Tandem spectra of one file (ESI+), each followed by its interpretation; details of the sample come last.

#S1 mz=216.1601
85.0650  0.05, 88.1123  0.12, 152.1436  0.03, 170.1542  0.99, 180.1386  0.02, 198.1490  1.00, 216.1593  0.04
Likely formula C11H21NO3 ([M+H]+, ion C11H22NO3+). Class: Fatty Acyls. It comes off at 176 s.
Possible structures for C11H21NO3 [M+H]+ (probability): 6-oxo-6-(pentylamino)hexanoic acid, CCCCCNC(=O)CCCCC(=O)O, p=0.39; 6-(3-methylbutylamino)-6-oxohexanoic acid, CC(C)CCNC(=O)CCCCC(=O)O, p=0.19; 6-(2-methylbutylamino)-6-oxohexanoic acid, CCC(C)CNC(=O)CCCCC(=O)O, p=0.09; not listed, p=0.33
Annotated peaks: 85.0650 = C5H9O+; 88.1123 = C5H14N+; 170.1542 = C10H20NO+ (CH2O2 lost); 198.1490 = C11H20NO2+ (H2O lost); 216.1593 = C11H22NO3+ (precursor)

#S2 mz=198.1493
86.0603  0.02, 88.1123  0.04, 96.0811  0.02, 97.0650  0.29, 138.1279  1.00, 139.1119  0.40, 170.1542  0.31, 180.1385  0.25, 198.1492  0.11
The ion is C11H20NO2+. It comes off at 177 s.
Annotated peaks: 97.0650 = C6H9O+; 138.1279 = C9H16N+ (C2H4O2 lost); 139.1119 = C9H15O+ (C2H5NO lost); 170.1542 = C10H20NO+ (CO lost); 180.1385 = C11H18NO+ (H2O lost); 198.1492 = C11H20NO2+ (precursor)

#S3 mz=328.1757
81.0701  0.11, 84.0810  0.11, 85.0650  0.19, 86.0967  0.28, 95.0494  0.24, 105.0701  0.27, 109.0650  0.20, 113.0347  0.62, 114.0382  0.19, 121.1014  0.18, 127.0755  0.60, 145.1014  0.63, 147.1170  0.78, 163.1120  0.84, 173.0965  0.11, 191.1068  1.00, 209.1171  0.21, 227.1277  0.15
The ion is C16H26NO6+. It comes off at 187 s.
Annotated peaks: 81.0701 = C6H9+; 84.0810 = C5H10N+; 85.0650 = C5H9O+; 86.0967 = C5H12N+; 95.0494 = C6H7O+; 105.0701 = C8H9+; 109.0650 = C7H9O+; 121.1014 = C9H13+; 127.0755 = C7H11O2+; 145.1014 = C11H13+; 147.1170 = C11H15+; 163.1120 = C11H15O+; 173.0965 = C12H13O+; 191.1068 = C12H15O2+; 209.1171 = C12H17O3+; 227.1277 = C12H19O4+

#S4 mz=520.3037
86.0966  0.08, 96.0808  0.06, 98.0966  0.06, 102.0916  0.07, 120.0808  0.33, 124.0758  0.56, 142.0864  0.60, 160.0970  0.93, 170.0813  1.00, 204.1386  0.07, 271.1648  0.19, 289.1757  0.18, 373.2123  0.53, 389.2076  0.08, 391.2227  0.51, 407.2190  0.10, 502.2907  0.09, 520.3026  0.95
Likely formula C27H41N3O7 ([M+H]+, ion C27H42N3O7+). Class: Peptidomimetics. It comes off at 190 s.
Annotated peaks: 86.0966 = C5H12N+; 96.0808 = C6H10N+; 98.0966 = C6H12N+; 102.0916 = C5H12NO+; 120.0808 = C8H10N+; 124.0758 = C7H10NO+; 142.0864 = C7H12NO2+; 160.0970 = C7H14NO3+; 170.0813 = C8H12NO3+; 204.1386 = C13H18NO+; 271.1648 = C13H23N2O4+; 289.1757 = C13H25N2O5+; 373.2123 = C21H29N2O4+; 389.2076 = C21H29N2O5+; 391.2227 = C21H31N2O5+; 407.2190 = C21H31N2O6+; 502.2907 = C27H40N3O6+ (H2O lost); 520.3026 = C27H42N3O7+ (precursor)

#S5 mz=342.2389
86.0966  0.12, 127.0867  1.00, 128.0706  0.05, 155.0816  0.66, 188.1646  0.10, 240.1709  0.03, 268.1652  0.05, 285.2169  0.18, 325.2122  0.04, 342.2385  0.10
Likely formula C17H31N3O4 ([M+H]+, ion C17H32N3O4+). Class: Polypeptides. It comes off at 193 s.
Possible structures for C17H31N3O4 [M+H]+ (probability): CCCCOC(=O)C(CC(C)C)NC(=O)C1CCCN1C(=O)CN (in silico), p=0.18; not listed, p=0.82
Annotated peaks: 86.0966 = C5H12N+; 127.0867 = C6H11N2O+; 128.0706 = C6H10NO2+; 155.0816 = C7H11N2O2+; 188.1646 = C10H22NO2+; 268.1652 = C13H22N3O3+ (C4H10O lost); 285.2169 = C15H29N2O3+ (C2H3NO lost); 342.2385 = C17H32N3O4+ (precursor)

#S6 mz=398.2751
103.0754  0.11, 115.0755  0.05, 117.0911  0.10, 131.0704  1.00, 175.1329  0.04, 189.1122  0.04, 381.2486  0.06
Likely formula C18H36O8 ([M+NH4]+, ion C18H40NO8+). Class: Organooxygen compounds. It comes off at 195 s.
Possible structures for C18H36O8 [M+NH4]+ (probability): CC(O)COC(C)COC(C)COC(C)COC(C)COC(C)C(=O)O (in silico), p=0.14; CC(O)COC(C)COC(C)COC(C)C(=O)OC(C)COC(C)CO, p=0.05; not listed, p=0.81
Annotated peaks: 103.0754 = C5H11O2+; 115.0755 = C6H11O2+; 117.0911 = C6H13O2+; 131.0704 = C6H11O3+; 189.1122 = C9H17O4+; 381.2486 = C18H37O8+ (NH3 lost)

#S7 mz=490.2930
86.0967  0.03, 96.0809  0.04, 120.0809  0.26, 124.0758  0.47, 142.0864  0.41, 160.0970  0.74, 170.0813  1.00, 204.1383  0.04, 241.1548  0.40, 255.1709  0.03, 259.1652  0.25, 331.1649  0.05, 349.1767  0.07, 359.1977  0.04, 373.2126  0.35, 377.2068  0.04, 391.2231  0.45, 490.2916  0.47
Likely formula C26H39N3O6 ([M+H]+, ion C26H40N3O6+). Class: Peptidomimetics. It comes off at 196 s.
Possible structures for C26H39N3O6 [M+H]+ (probability): CC(C)CC(=O)NC(Cc1ccccc1)C(=O)OC(CC(=O)O)C1CCCN1C(=O)C(N)C(C)C, p=0.31; CCC(C)C(=O)NC(Cc1ccccc1)C(=O)OC(CC(=O)O)C1CCCN1C(=O)C(N)C(C)C (in silico), p=0.09; not listed, p=0.60
Annotated peaks: 96.0809 = C6H10N+; 120.0809 = C8H10N+; 124.0758 = C7H10NO+; 142.0864 = C7H12NO2+; 160.0970 = C7H14NO3+; 170.0813 = C8H12NO3+; 204.1383 = C13H18NO+; 241.1548 = C12H21N2O3+; 259.1652 = C12H23N2O4+; 331.1649 = C18H23N2O4+; 349.1767 = C18H25N2O5+; 373.2126 = C21H29N2O4+; 377.2068 = C20H29N2O5+; 391.2231 = C21H31N2O5+ (C5H9NO lost); 490.2916 = C26H40N3O6+ (precursor)

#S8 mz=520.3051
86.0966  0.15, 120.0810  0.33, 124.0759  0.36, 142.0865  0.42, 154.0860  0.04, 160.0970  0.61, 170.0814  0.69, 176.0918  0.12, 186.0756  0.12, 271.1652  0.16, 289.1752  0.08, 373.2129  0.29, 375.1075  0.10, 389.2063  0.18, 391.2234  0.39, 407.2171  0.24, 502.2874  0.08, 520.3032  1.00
Likely formula C27H41N3O7 ([M+H]+, ion C27H42N3O7+). Class: Peptidomimetics. It comes off at 199 s.
Annotated peaks: 86.0966 = C5H12N+; 120.0810 = C8H10N+; 124.0759 = C7H10NO+; 142.0865 = C7H12NO2+; 154.0860 = C8H12NO2+; 160.0970 = C7H14NO3+; 170.0814 = C8H12NO3+; 176.0918 = C7H14NO4+; 186.0756 = C8H12NO4+; 271.1652 = C13H23N2O4+; 289.1752 = C13H25N2O5+; 373.2129 = C21H29N2O4+; 389.2063 = C21H29N2O5+; 391.2234 = C21H31N2O5+; 407.2171 = C21H31N2O6+; 520.3032 = C27H42N3O7+ (precursor)

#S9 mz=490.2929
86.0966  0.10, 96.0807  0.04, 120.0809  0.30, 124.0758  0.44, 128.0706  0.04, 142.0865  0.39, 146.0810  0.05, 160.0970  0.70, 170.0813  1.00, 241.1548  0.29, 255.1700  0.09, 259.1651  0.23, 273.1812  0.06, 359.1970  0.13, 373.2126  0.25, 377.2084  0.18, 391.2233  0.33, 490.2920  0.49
Likely formula C26H39N3O6 ([M+H]+, ion C26H40N3O6+). Class: Peptidomimetics. It comes off at 202 s.
Possible structures for C26H39N3O6 [M+H]+ (probability): CC(C)CC(=O)NC(Cc1ccccc1)C(=O)OC(CC(=O)O)C1CCCN1C(=O)C(N)C(C)C, p=0.31; CCC(C)C(=O)NC(Cc1ccccc1)C(=O)OC(CC(=O)O)C1CCCN1C(=O)C(N)C(C)C (in silico), p=0.09; not listed, p=0.60
Annotated peaks: 86.0966 = C5H12N+; 120.0809 = C8H10N+; 124.0758 = C7H10NO+; 142.0865 = C7H12NO2+; 146.0810 = C6H12NO3+; 160.0970 = C7H14NO3+; 170.0813 = C8H12NO3+; 241.1548 = C12H21N2O3+; 255.1700 = C13H23N2O3+; 259.1651 = C12H23N2O4+; 273.1812 = C13H25N2O4+; 359.1970 = C20H27N2O4+; 373.2126 = C21H29N2O4+; 377.2084 = C20H29N2O5+; 391.2233 = C21H31N2O5+ (C5H9NO lost); 490.2920 = C26H40N3O6+ (precursor)

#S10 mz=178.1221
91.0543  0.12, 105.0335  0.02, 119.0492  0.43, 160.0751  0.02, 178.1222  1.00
The ion is C11H16NO+. It comes off at 202 s.
Possible structures for C11H16NO [M]+ (probability): trimethyl(phenacyl)azanium, C[N+](C)(C)CC(=O)c1ccccc1, p=0.19; [(E)-2-(4-hydroxyphenyl)ethenyl]-trimethylazanium, C[N+](C)(C)C=Cc1ccc(O)cc1, p=0.06; trimethyl-(4-methylbenzoyl)azanium, Cc1ccc(C(=O)[N+](C)(C)C)cc1, p=0.06; (2-formylphenyl)methyl-trimethylazanium, C[N+](C)(C)Cc1ccccc1C=O, p=0.04; not listed, p=0.65
Annotated peaks: 91.0543 = C7H7+ (C4H9NO lost); 105.0335 = C7H5O+ (C4H11N lost); 119.0492 = C8H7O+ (C3H9N lost); 178.1222 = C11H16NO+ (precursor)

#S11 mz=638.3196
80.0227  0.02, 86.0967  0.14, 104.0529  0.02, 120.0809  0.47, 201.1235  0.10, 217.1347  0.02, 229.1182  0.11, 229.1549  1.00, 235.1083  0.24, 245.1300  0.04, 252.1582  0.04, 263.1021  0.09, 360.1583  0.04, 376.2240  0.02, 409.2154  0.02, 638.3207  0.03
Likely formula C33H43N5O8 ([M+H]+, ion C33H44N5O8+). Class: Polypeptides. It comes off at 203 s.
Possible structures for C33H43N5O8 [M+H]+ (probability): CCC(C)C(NC(=O)C1CCCN1C(=O)C(Cc1ccccc1)NC(=O)C(CC(=O)O)NC(=O)C(N)Cc1ccccc1)C(=O)O (in silico), p=0.10; CC(C)CC(NC(=O)C1CCCN1C(=O)C(Cc1ccccc1)NC(=O)C(CC(=O)O)NC(=O)C(N)Cc1ccccc1)C(=O)O (in silico), p=0.04; not listed, p=0.86
Annotated peaks: 86.0967 = C5H12N+; 120.0809 = C8H10N+; 201.1235 = C9H17N2O3+; 229.1182 = C10H17N2O4+; 229.1549 = C11H21N2O3+; 235.1083 = C12H15N2O3+; 263.1021 = C13H15N2O4+; 638.3207 = C33H44N5O8+ (precursor)

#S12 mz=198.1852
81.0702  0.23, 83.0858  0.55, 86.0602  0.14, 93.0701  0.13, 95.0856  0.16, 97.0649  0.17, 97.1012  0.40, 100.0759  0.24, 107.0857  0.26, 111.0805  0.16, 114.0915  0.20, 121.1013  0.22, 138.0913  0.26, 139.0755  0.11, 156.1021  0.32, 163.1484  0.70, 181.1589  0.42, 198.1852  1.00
The ion is C12H24NO+. It comes off at 207 s.
Annotated peaks: 81.0702 = C6H9+; 83.0858 = C6H11+; 86.0602 = C4H8NO+; 93.0701 = C7H9+; 95.0856 = C7H11+; 97.0649 = C6H9O+; 97.1012 = C7H13+; 100.0759 = C5H10NO+ (C7H14 lost); 107.0857 = C8H11+ (C4H13NO lost); 111.0805 = C7H11O+ (C5H13N lost); 114.0915 = C6H12NO+ (C6H12 lost); 121.1013 = C9H13+ (C3H11NO lost); 163.1484 = C12H19+ (H2O + NH3 lost); 181.1589 = C12H21O+ (NH3 lost); 198.1852 = C12H24NO+ (precursor)

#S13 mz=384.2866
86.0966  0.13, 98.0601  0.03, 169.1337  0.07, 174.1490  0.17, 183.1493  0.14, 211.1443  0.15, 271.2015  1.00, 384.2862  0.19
Likely formula C20H37N3O4 ([M+H]+, ion C20H38N3O4+). It comes off at 208 s.
Annotated peaks: 86.0966 = C5H12N+; 169.1337 = C9H17N2O+; 174.1490 = C9H20NO2+; 183.1493 = C10H19N2O+; 211.1443 = C11H19N2O2+; 271.2015 = C14H27N2O3+; 384.2862 = C20H38N3O4+ (precursor)

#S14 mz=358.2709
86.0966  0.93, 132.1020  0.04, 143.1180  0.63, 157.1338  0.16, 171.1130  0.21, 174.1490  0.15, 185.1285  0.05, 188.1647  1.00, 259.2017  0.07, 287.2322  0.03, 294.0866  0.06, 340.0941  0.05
Likely formula C18H35N3O4 ([M+H]+, ion C18H36N3O4+). Class: Polypeptides. It comes off at 209 s.
Annotated peaks: 86.0966 = C5H12N+; 132.1020 = C6H14NO2+; 143.1180 = C7H15N2O+; 157.1338 = C8H17N2O+; 171.1130 = C8H15N2O2+; 174.1490 = C9H20NO2+; 185.1285 = C9H17N2O2+; 188.1647 = C10H22NO2+; 259.2017 = C13H27N2O3+ (C5H9NO lost)

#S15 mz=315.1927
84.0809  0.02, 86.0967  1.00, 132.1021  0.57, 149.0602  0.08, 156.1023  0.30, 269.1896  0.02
Likely formula C15H26N2O5 ([M+H]+, ion C15H27N2O5+). Class: Carboxylic acids and derivatives. It comes off at 211 s.
Annotated peaks: 86.0967 = C5H12N+; 132.1021 = C6H14NO2+; 149.0602 = C9H9O2+; 156.1023 = C8H14NO2+

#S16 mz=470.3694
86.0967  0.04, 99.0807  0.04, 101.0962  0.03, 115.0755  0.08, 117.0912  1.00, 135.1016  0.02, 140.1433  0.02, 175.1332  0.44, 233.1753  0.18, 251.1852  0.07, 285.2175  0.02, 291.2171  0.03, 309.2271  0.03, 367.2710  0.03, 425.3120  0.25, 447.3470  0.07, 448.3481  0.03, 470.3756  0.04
Not annotated. It comes off at 213 s.

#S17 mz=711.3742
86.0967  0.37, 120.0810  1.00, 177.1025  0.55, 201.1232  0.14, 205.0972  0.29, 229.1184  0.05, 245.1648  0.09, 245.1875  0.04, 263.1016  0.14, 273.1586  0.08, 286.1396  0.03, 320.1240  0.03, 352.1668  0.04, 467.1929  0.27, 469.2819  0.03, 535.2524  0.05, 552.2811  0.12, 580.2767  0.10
Likely formula C36H50N6O9 ([M+H]+, ion C36H51N6O9+). It comes off at 217 s.
Annotated peaks: 86.0967 = C5H12N+; 120.0810 = C8H10N+; 177.1025 = C10H13N2O+; 201.1232 = C9H17N2O3+; 205.0972 = C11H13N2O2+; 245.1648 = C15H21N2O+; 245.1875 = C12H25N2O3+; 352.1668 = C20H22N3O3+; 467.1929 = C24H27N4O6+; 552.2811 = C29H38N5O6+; 580.2767 = C30H38N5O7+

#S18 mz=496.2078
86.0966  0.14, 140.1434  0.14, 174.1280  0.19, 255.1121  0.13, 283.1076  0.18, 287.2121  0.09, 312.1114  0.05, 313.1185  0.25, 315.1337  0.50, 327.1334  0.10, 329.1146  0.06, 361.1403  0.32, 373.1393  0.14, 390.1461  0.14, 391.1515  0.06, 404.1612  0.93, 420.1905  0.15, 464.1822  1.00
Likely formula C26H29N3O7 ([M+H]+, ion C26H30N3O7+). It comes off at 227 s.
Annotated peaks: 86.0966 = C5H12N+; 140.1434 = C9H18N+; 174.1280 = C12H16N+; 255.1121 = C15H15N2O2+; 283.1076 = C16H15N2O3+; 313.1185 = C17H17N2O4+; 315.1337 = C17H19N2O4+; 327.1334 = C18H19N2O4+; 329.1146 = C17H17N2O5+; 361.1403 = C18H21N2O6+; 373.1393 = C19H21N2O6+; 390.1461 = C22H20N3O4+; 404.1612 = C23H22N3O4+ (C3H8O3 lost); 420.1905 = C24H26N3O4+ (C2H4O3 lost); 464.1822 = C25H26N3O6+ (CH4O lost)

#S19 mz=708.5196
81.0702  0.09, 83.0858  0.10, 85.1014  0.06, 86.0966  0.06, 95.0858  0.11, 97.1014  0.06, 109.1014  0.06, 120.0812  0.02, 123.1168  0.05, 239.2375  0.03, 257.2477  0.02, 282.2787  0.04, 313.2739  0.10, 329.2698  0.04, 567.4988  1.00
The ion is C37H75NO9P+. Class: Glycerophospholipids. It comes off at 227 s.
Annotated peaks: 81.0702 = C6H9+; 83.0858 = C6H11+; 85.1014 = C6H13+; 86.0966 = C5H12N+; 95.0858 = C7H11+; 97.1014 = C7H13+; 109.1014 = C8H13+; 123.1168 = C9H15+; 313.2739 = C19H37O3+; 567.4988 = C35H67O5+

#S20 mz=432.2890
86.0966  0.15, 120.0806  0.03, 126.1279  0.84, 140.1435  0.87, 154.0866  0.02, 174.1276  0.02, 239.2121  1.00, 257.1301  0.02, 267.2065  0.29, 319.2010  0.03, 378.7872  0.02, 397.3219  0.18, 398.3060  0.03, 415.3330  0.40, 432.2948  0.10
The ion is C24H38N3O4+. Class: Carboxylic acids and derivatives. It comes off at 228 s.
Possible structures for C24H37N3O4 [M+H]+ (probability): CC(C)CC1NC(C(C)C)N(C(C(=O)NC(Cc2ccccc2)C(=O)O)C(C)C)C1=O (in silico), p=0.11; not listed, p=0.89
Annotated peaks: 86.0966 = C5H12N+; 126.1279 = C8H16N+; 140.1435 = C9H18N+; 239.2121 = C14H27N2O+; 267.2065 = C15H27N2O2+

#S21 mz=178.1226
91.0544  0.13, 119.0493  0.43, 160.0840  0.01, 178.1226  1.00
The ion is C11H16NO+. It comes off at 230 s.
Annotated peaks: 91.0544 = C7H7+ (C4H9NO lost); 119.0493 = C8H7O+ (C3H9N lost); 178.1226 = C11H16NO+ (precursor)

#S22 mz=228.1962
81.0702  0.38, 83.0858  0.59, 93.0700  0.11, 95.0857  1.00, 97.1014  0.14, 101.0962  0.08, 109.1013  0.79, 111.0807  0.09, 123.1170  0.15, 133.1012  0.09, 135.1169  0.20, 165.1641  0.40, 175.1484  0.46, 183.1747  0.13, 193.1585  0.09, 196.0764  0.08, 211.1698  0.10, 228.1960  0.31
The ion is C13H26NO2+. Class: Fatty Acyls. It comes off at 230 s.
Annotated peaks: 81.0702 = C6H9+; 83.0858 = C6H11+; 93.0700 = C7H9+; 95.0857 = C7H11+; 97.1014 = C7H13+; 101.0962 = C6H13O+; 109.1013 = C8H13+; 111.0807 = C7H11O+; 123.1170 = C9H15+; 133.1012 = C10H13+ (C3H13NO2 lost); 135.1169 = C10H15+ (C3H11NO2 lost); 165.1641 = C12H21+ (CH5NO2 lost); 175.1484 = C13H19+ (2 H2O + NH3 lost); 183.1747 = C12H23O+ (CH3NO lost); 193.1585 = C13H21O+ (H2O + NH3 lost); 211.1698 = C13H23O2+ (NH3 lost); 228.1960 = C13H26NO2+ (precursor)

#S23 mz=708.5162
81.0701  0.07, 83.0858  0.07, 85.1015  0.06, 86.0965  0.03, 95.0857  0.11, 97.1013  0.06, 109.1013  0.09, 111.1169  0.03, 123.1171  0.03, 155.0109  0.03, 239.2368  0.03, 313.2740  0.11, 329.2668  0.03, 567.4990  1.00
The ion is C37H75NO9P+. Class: Glycerophospholipids. It comes off at 235 s.
Annotated peaks: 81.0701 = C6H9+; 83.0858 = C6H11+; 85.1015 = C6H13+; 95.0857 = C7H11+; 97.1013 = C7H13+; 109.1013 = C8H13+; 313.2740 = C19H37O3+; 567.4990 = C35H67O5+

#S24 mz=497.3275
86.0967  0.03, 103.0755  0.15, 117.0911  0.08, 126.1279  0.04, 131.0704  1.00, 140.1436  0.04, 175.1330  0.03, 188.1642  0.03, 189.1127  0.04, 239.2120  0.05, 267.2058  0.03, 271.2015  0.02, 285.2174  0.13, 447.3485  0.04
Unknown. It comes off at 236 s.

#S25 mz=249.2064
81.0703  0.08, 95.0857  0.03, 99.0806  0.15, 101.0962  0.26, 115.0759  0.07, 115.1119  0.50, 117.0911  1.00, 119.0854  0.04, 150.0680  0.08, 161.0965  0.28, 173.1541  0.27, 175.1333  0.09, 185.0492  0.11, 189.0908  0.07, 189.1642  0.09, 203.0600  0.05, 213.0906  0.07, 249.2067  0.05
Likely formula C13H28O4 ([M+H]+, ion C13H29O4+). Class: Organooxygen compounds. It comes off at 236 s.
Annotated peaks: 81.0703 = C6H9+; 99.0806 = C6H11O+; 101.0962 = C6H13O+; 115.0759 = C6H11O2+; 115.1119 = C7H15O+; 117.0911 = C6H13O2+; 173.1541 = C10H21O2+ (C3H8O2 lost); 175.1333 = C9H19O3+ (C4H10O lost); 249.2067 = C13H29O4+ (precursor)

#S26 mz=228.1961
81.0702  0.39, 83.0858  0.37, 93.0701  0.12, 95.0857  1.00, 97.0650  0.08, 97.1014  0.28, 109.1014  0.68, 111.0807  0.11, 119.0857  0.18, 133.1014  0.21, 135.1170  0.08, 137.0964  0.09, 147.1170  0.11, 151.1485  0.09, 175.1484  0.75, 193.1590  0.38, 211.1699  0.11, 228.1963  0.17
The ion is C13H26NO2+. Class: Fatty Acyls. It comes off at 241 s.
Annotated peaks: 81.0702 = C6H9+; 83.0858 = C6H11+; 93.0701 = C7H9+; 95.0857 = C7H11+; 97.0650 = C6H9O+; 97.1014 = C7H13+; 109.1014 = C8H13+; 111.0807 = C7H11O+; 119.0857 = C9H11+; 133.1014 = C10H13+ (C3H13NO2 lost); 135.1170 = C10H15+ (C3H11NO2 lost); 147.1170 = C11H15+ (C2H11NO2 lost); 151.1485 = C11H19+ (C2H7NO2 lost); 175.1484 = C13H19+ (2 H2O + NH3 lost); 193.1590 = C13H21O+ (H2O + NH3 lost); 211.1699 = C13H23O2+ (NH3 lost); 228.1963 = C13H26NO2+ (precursor)

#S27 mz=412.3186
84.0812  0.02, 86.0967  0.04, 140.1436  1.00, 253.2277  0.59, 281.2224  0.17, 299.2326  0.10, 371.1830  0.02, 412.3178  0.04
The ion is C22H42N3O4+. Class: Carboxylic acids and derivatives. It comes off at 242 s.
Annotated peaks: 86.0967 = C5H12N+; 140.1436 = C9H18N+; 253.2277 = C15H29N2O+; 281.2224 = C16H29N2O2+; 299.2326 = C16H31N2O3+; 412.3178 = C22H42N3O4+ (precursor)

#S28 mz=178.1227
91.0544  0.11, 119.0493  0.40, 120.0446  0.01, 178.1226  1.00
The ion is C11H16NO+. It comes off at 242 s.
Annotated peaks: 91.0544 = C7H7+ (C4H9NO lost); 119.0493 = C8H7O+ (C3H9N lost); 178.1226 = C11H16NO+ (precursor)

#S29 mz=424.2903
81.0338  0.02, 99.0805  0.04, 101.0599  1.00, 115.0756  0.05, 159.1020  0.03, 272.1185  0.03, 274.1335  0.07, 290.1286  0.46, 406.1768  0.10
Unknown. It comes off at 249 s.

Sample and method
Species: Amycolatopsis
MS platform: Q-Exactive
Study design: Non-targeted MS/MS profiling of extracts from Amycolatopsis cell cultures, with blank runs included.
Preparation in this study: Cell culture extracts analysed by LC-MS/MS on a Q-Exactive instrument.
Method: Q-Exactive LC-MS/MS
Material: cell culture extract
Dataset: Amycolatopsis Extracts
Tags: Amycolatopsis, LC-MS/MS, extracts
Repository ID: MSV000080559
